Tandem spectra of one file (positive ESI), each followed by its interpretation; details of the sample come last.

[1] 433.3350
85.066; 5% (C5H9O+)
95.087; 4% (C7H11+)
113.062; 7%
119.087; 4% (C9H11+)
121.101; 3%
133.103; 4%
135.118; 7% (C10H15+)
145.104; 5%
147.118; 10% (C11H15+)
151.078; 6%
159.118; 9% (C12H15+)
161.135; 15%
173.134; 7% (C13H17+)
175.151; 4%
199.149; 4% (C15H19+)
213.169; 6%
255.213; 100% (C19H27+ (loss of C8H18O4))
256.217; 20%
273.224; 85% (C19H29O+ (loss of C8H16O3))
274.229; 13%
317.174; 7%
357.282; 7% (C24H37O2+ (loss of C3H8O2))
415.324; 19% (C27H43O3+ (loss of H2O))
416.331; 6%
430.326; 20%
431.279; 14%
431.328; 9%
433.338; 6% (C27H45O4+ precursor)
C27H45O4+; most likely C27H44O4 as [M+H]+. No structure assigned. Retention time: 7.6 min.

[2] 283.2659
67.055; 20% (C5H7+)
69.071; 46% (C5H9+)
79.055; 28% (C6H7+)
81.071; 47% (C6H9+)
83.086; 64% (C6H11+)
85.102; 9% (C6H13+ (loss of C12H22O2))
91.056; 18% (C7H7+ (loss of C11H28O2))
93.071; 63% (C7H9+ (loss of C11H26O2))
95.087; 59% (C7H11+ (loss of C11H24O2))
97.066; 35% (C6H9O+ (loss of C12H26O))
97.102; 50% (C7H13+ (loss of C11H22O2))
107.087; 62% (C8H11+ (loss of C10H24O2))
109.102; 50% (C8H13+ (loss of C10H22O2))
111.082; 27% (C7H11O+ (loss of C11H24O))
111.117; 14% (C8H15+ (loss of C10H20O2))
121.102; 84% (C9H13+ (loss of C9H22O2))
123.118; 10% (C9H15+ (loss of C9H20O2))
125.097; 21%
135.118; 100% (C10H15+ (loss of C8H20O2))
139.114; 27%
149.134; 60% (C11H17+ (loss of C7H18O2))
150.138; 9%
153.129; 19% (C10H17O+ (loss of C8H18O))
163.150; 30%
167.144; 9% (C11H19O+ (loss of C7H16O))
177.164; 16%
181.160; 9% (C12H21O+ (loss of C6H14O))
247.243; 11% (C18H31+ (loss of 2 H2O))
C18H35O2+; most likely C18H34O2 as [M+H]+. No structure assigned. Likely class: Fatty Acyls. Retention time: 7.7 min.

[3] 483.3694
71.087; 8% (C5H11+)
79.054; 5% (C6H7+)
81.070; 11% (C6H9+)
83.087; 12% (C6H11+)
85.102; 8% (C6H13+)
95.086; 23% (C7H11+)
97.101; 61% (C7H13+)
98.105; 4%
99.120; 3%
107.086; 17% (C8H11+)
109.101; 15% (C8H13+)
123.082; 5% (C8H11O+)
125.096; 78%
126.100; 9%
135.079; 13%
135.118; 4% (C10H15+)
143.107; 7% (C8H15O2+)
149.133; 4% (C11H17+)
153.091; 6% (C9H13O2+)
171.102; 48% (C9H15O3+)
172.108; 5%
189.112; 31% (C9H17O4+)
227.130; 21% (C12H19O4+)
239.237; 5% (C16H31O+)
313.274; 5% (C19H37O3+ (loss of C9H14O3))
481.287; 5%
481.360; 10%
483.368; 100% (C28H51O6+ precursor)
Composition C28H51O6+; not identified further. Another ion of the same compound would help confirm this. Retention time: 9.1 min.

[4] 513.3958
95.087; 7% (C7H11+)
107.088; 7%
109.101; 11% (C8H13+)
119.086; 11% (C9H11+)
121.101; 8% (C9H13+)
123.117; 6% (C9H15+)
133.101; 11% (C10H13+)
135.117; 8% (C10H15+)
147.117; 9% (C11H15+)
149.133; 7% (C11H17+)
161.134; 11% (C12H17+)
163.147; 8% (C12H19+)
171.103; 6%
175.149; 13% (C13H19+)
177.165; 7% (C13H21+)
187.149; 6%
189.165; 58% (C14H21+)
190.168; 7%
191.181; 39% (C14H23+)
192.185; 7%
201.164; 14% (C15H21+)
203.181; 100% (C15H23+)
204.184; 23%
217.194; 8%
231.211; 10% (C17H27+)
257.228; 6%
263.202; 10% (C17H27O2+)
393.357; 8%
Level 3: related to the [M+H]+ ion of Oleanolic acid 3-acetate, CC(=O)OC1CCC2(C)C(CCC3(C)C2CC=C2C4CC(C)(C)CCC4(C(=O)O)CCC23C)C1(C)C, with +CH2 (+14.0157 Da). That gives C33H52O4 ([M+H]+). The formula is firmer than the structure. Retention time: 9.4 min.

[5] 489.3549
80.950; 9%
161.098; 17% (C11H13O+)
233.117; 100%
234.119; 20%
235.130; 30% (C12H20NaO3+)
361.198; 23% (C19H30NaO5+ (loss of C9H20))
487.363; 33%
489.358; 90% (C28H50NaO5+ precursor)
C28H50NaO5+; most likely C28H50O5 as [M+Na]+. No structure assigned. Retention time: 9.8 min.

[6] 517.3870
233.116; 17% (C12H18NaO3+)
261.147; 100%
262.149; 19%
515.369; 11%
515.448; 3%
517.388; 46% (C30H54NaO5+ precursor)
C30H54NaO5+; most likely C30H54O5 as [M+Na]+. No structure assigned. Retention time: 9.9 min.

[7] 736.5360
108.087; 3%
115.076; 7% (C6H11O2+)
117.090; 6% (C6H13O2+)
157.123; 5% (C9H17O2+)
175.132; 10%
177.090; 3%
184.073; 40% (C5H15NO4P+)
195.002; 3%
223.096; 3% (C12H15O4+)
227.133; 3%
233.177; 7% (C12H25O4+)
282.280; 4% (C18H36NO+)
371.167; 3%
377.195; 3%
380.241; 5%
402.724; 3%
411.251; 3% (C19H40O7P+)
429.370; 3%
430.292; 3%
467.310; 5%
554.522; 4%
561.549; 4%
699.489; 3%
733.490; 20%
733.602; 4%
734.493; 12%
734.550; 9%
736.532; 100% (C42H75NO7P+ precursor)
ether phosphatidylcholine; PC O-34:6; C42H74NO7P; [M+H]+. Retention time: 10.0 min.

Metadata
Species: Homo sapiens
Instrument: maXis
Preparation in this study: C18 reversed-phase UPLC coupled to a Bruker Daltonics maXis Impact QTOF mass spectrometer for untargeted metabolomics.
Study design: Untargeted metabolomics of human fecal and plasma samples, a subset of two larger datasets, matched between the two sample types.
Sample: method: C18 RP-UPLC, Bruker maXis Impact
Dataset: ONR Fecal match - ONR Plasma match
